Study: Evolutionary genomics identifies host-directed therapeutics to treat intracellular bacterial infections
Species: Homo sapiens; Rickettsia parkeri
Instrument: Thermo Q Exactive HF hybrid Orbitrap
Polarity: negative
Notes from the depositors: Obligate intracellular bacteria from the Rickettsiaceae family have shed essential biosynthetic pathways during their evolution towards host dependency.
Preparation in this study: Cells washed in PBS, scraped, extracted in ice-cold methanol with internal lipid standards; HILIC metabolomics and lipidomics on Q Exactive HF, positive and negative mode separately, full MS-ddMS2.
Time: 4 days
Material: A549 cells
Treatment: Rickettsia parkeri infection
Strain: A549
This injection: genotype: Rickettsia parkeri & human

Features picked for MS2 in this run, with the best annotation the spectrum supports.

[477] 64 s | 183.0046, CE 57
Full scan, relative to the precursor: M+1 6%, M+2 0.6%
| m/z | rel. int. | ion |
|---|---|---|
| 64.019 | 1 | C4H2N- |
| 67.019 | 2 | C4H3O- |
| 68.996 | 1 |  |
| 69.034 | 1 |  |
| 79.019 | 1 | C5H3O- |
| 94.917 | 7 |  |
| 95.014 | 9 | C5H3O2- |
| 97.029 | 1 |  |
| 109.017 | 1 |  |
| 112.985 | 2 |  |
| 123.009 | 17 |  |
| 125.012 | 3 |  |
| 125.022 | 1 |  |
| 136.894 | 1 |  |
| 138.907 | 4 |  |
| 139.077 | 1 |  |
| 153.007 | 16 |  |
| 183.005 | 100 | C6H3N2O5- precursor |
Assignment: [M-H]- of C6H4N2O5. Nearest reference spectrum 2,4-Dinitrophenol, O=[N+]([O-])c1ccc(O)c([N+](=O)[O-])c1; the fit is partial, so an isomer is as likely.

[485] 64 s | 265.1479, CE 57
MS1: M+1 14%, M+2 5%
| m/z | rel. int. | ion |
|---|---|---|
| 79.957 | 14 |  |
| 95.952 | 4 |  |
| 96.960 | 100 | HO4S- |
| 265.148 | 57 | C12H25O4S- precursor |
Assignment: Dodecyl sulfate, CCCCCCCCCCCCOS(=O)(=O)O or a close isomer (C12H26O4S, [M-H]-).
Candidates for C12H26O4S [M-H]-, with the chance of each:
Dodecyl sulfate, CCCCCCCCCCCCOS(=O)(=O)O 91%
other 9%

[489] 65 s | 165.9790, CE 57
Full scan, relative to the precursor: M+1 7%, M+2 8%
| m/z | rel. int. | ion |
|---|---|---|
| 57.975 | 17 | CNS- |
| 63.945 | 1 |  |
| 102.035 | 2 | C7H4N- |
| 134.007 | 23 | C7H4NS- |
| 134.032 | 1 |  |
| 165.979 | 100 | C7H4NS2- precursor |
Assignment: 2-Mercaptobenzothiazole, Sc1nc2ccccc2s1; C7H5NS2, [M-H]-. No standard was run. Likely class: Benzothiazoles.
Candidates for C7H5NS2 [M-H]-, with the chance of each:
2-Mercaptobenzothiazole, Sc1nc2ccccc2s1 92%
other 8%

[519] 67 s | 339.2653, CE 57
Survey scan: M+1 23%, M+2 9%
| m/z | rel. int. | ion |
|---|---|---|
| 183.012 | 4 |  |
| 196.171 | 3 |  |
| 214.181 | 100 | C12H24NO2- |
| 240.161 | 24 | C13H22NO3- |
| 339.265 | 72 | C19H35N2O3- precursor |
Assignment: Composition C19H35N2O3-; not identified further. May be an in-source fragment.

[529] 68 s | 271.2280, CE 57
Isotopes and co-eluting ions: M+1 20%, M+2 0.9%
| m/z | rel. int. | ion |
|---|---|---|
| 99.926 | 1 |  |
| 197.191 | 1 |  |
| 223.206 | 5 | C15H27O- |
| 225.222 | 53 | C15H29O- |
| 253.216 | 1 |  |
| 271.228 | 100 | C16H31O3- precursor |
Assignment: Composition C16H31O3-; not identified further.

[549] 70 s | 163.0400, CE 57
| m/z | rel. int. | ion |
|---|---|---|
| 92.996 | 14 |  |
| 118.992 | 16 |  |
| 119.050 | 100 | C8H7O- |
| 142.992 | 8 |  |
Assignment: Likely formula C9H8O3 ([M-H]-, ion C9H7O3-).
Candidates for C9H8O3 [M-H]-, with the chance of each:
3-hydroxycinnamic acid, O=C(O)C=Cc1cccc(O)c1 7%
4-Acetylbenzoic acid, CC(=O)c1ccc(C(=O)O)cc1 5%
3-oxo-3-phenylpropionic acid, O=C(O)CC(=O)c1ccccc1 5%
p-coumaric acid, O=C(O)C=Cc1ccc(O)cc1 4%
other 79%

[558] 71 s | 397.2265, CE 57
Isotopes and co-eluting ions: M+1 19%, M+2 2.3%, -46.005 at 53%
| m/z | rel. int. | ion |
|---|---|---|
| 79.957 | 25 |  |
| 95.952 | 8 |  |
| 96.960 | 93 | HO4S- |
| 122.976 | 4 |  |
| 397.227 | 100 | C18H37O7S- precursor |
Assignment: Composition C18H37O7S-; not identified further.

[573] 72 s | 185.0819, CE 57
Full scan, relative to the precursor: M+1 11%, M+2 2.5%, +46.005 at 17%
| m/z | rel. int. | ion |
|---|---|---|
| 57.976 | 11 |  |
| 59.014 | 12 | C2H3O2- |
| 83.051 | 5 | C5H7O- |
| 96.034 | 5 |  |
| 97.066 | 13 | C6H9O- |
| 102.953 | 5 |  |
| 116.929 | 5 |  |
| 116.996 | 8 |  |
| 123.081 | 20 | C8H11O- |
| 125.061 | 5 | C7H9O2- |
| 141.092 | 100 | C8H13O2- |
| 159.861 | 4 |  |
| 164.996 | 7 |  |
| 185.082 | 41 | C9H13O4- precursor |
Assignment: Likely formula C9H14O4 ([M-H]-, ion C9H13O4-).
Candidates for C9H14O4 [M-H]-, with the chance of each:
1,1-Cyclopentanediacetic acid, O=C(O)CC1(CC(=O)O)CCCC1 8%
Gabapentin Related Compound E, O=C(O)CC1(C(=O)O)CCCCC1 5%
3-(Carboxymethyl)-2,2-dimethylcyclobutanecarboxylic acid, CC1(C)C(CC(=O)O)CC1C(=O)O 3%
other 84%

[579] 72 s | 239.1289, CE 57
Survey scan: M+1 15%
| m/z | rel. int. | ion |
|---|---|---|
| 109.066 | 5 | C7H9O- |
| 111.081 | 4 | C7H11O- |
| 167.144 | 7 | C11H19O- |
| 179.108 | 7 | C11H15O2- |
| 195.139 | 100 | C12H19O2- |
| 239.128 | 7 | C13H19O4- precursor |
Assignment: Likely formula C13H20O4 ([M-H]-, ion C13H19O4-).
Candidates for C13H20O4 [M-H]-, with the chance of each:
CC(C)CC(=O)C1=C(O)C(CC(C)C)OC1=O 8%
2-heptyl-4-methylidene-5-oxooxolane-3-carboxylic acid, C=C1C(=O)OC(CCCCCCC)C1C(=O)O 3%
other 89%

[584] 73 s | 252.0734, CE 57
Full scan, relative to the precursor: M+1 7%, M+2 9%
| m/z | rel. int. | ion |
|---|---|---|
| 79.957 | 100 |  |
| 188.111 | 4 | C9H18NOS- |
| 252.073 | 41 | C9H18NO3S2- precursor |
Assignment: Likely formula C9H19NO3S2 ([M-H]-, ion C9H18NO3S2-).

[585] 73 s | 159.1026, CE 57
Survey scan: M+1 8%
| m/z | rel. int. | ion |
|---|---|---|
| 59.014 | 100 | C2H3O2- |
| 73.030 | 7 | C3H5O2- |
| 87.045 | 33 | C4H7O2- |
| 113.097 | 13 | C7H13O- |
| 115.077 | 14 | C6H11O2- |
| 156.839 | 6 |  |
| 159.103 | 31 | C8H15O3- precursor |
Assignment: Composition C8H15O3-; not identified further.

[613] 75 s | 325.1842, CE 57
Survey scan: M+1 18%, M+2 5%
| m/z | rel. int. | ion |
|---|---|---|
| 79.957 | 15 |  |
| 119.050 | 25 | C8H7O- |
| 170.004 | 3 |  |
| 183.012 | 57 | C8H7O3S- |
| 197.028 | 1 |  |
| 325.184 | 100 | C18H29O3S- precursor |
Assignment: Likely formula C18H30O3S ([M-H]-, ion C18H29O3S-). Likely class: Benzene and substituted derivatives.
Candidates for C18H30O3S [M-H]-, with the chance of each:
4-dodecan-3-ylbenzenesulfonic acid, CCCCCCCCCC(CC)c1ccc(S(=O)(=O)O)cc1 14%
2-dodecan-3-ylbenzenesulfonic acid, CCCCCCCCCC(CC)c1ccccc1S(=O)(=O)O 5%
4-dodecan-2-ylbenzenesulfonic acid, CCCCCCCCCCC(C)c1ccc(S(=O)(=O)O)cc1 5%
other 76%

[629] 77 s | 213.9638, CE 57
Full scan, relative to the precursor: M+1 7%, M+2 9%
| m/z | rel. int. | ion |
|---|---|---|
| 57.975 | 44 | CNS- |
| 133.983 | 2 |  |
| 134.007 | 100 | C7H4NS- |
| 150.002 | 13 | C7H4NOS- |
| 213.964 | 83 | C7H4NO3S2- precursor |
Assignment: Likely formula C7H5NO3S2 ([M-H]-, ion C7H4NO3S2-).
Candidates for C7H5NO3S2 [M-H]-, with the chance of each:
2-Benzothiazolesulfonic acid, O=S(=O)(O)c1nc2ccccc2s1 50%
other 50%

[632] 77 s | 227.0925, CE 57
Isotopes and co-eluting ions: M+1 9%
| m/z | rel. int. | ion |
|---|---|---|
| 92.996 | 7 |  |
| 104.917 | 2 |  |
| 126.905 | 32 |  |
| 139.113 | 100 | C9H15O- |
| 142.992 | 6 |  |
| 162.998 | 4 |  |
| 165.092 | 4 |  |
| 165.128 | 8 |  |
| 183.103 | 19 | C10H15O3- |
| 209.081 | 5 | C11H13O4- |
| 227.092 | 34 | C11H15O5- precursor |
Assignment: Likely formula C11H16O5 ([M-H]-, ion C11H15O5-).

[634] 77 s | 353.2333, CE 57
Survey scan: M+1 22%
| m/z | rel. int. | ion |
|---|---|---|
| 57.034 | 5 | C3H5O- |
| 80.115 | 3 |  |
| 95.050 | 4 | C6H7O- |
| 109.066 | 6 | C7H9O- |
| 113.097 | 16 | C7H13O- |
| 126.904 | 4 |  |
| 163.113 | 3 |  |
| 183.102 | 5 | C10H15O3- |
| 191.145 | 6 | C13H19O- |
| 335.223 | 74 | C20H31O4- |
| 344.224 | 3 |  |
| 353.234 | 100 | C20H33O5- precursor |
Assignment: Likely formula C20H34O5 ([M-H]-, ion C20H33O5-).
Candidates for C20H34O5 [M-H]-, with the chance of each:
13,14-dihydro-15-keto Prostaglandin E1, CCCCCC(=O)CCC1C(O)CC(=O)C1CCCCCCC(=O)O 30%
other 70%

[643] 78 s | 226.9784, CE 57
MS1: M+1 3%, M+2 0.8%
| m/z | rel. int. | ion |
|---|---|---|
| 68.996 | 100 | CF3- |
| 92.996 | 2 |  |
| 112.986 | 98 | C2F3O2- |
| 126.905 | 4 |  |
| 139.113 | 5 |  |
Assignment: Composition C4HF6O4-; not identified further.

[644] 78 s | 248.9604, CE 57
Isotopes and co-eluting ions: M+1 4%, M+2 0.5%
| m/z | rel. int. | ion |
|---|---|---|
| 58.991 | 9 |  |
| 60.987 | 16 |  |
| 68.996 | 82 | CF3- |
| 112.986 | 100 | C2F3O2- |
| 152.978 | 21 |  |
| 154.974 | 91 | C2F4NaO2- |
| 196.968 | 5 |  |
| 248.960 | 8 | C4F6NaO4- precursor |
Assignment: Composition C4F6NaO4-; not identified further. Another ion of the same compound would help confirm this.

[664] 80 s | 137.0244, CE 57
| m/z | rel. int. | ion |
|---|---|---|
| 65.040 | 4 | C5H5- |
| 92.920 | 5 |  |
| 93.035 | 100 | C6H5O- |
| 108.900 | 2 |  |
| 137.024 | 22 | C7H5O3- precursor |
Assignment: Likely formula C7H6O3 ([M-H]-, ion C7H5O3-).
Candidates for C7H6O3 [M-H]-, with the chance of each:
Salicylic acid, O=C(O)c1ccccc1O 49%
4-Hydroxybenzoic acid, O=C(O)c1ccc(O)cc1 18%
other 33%
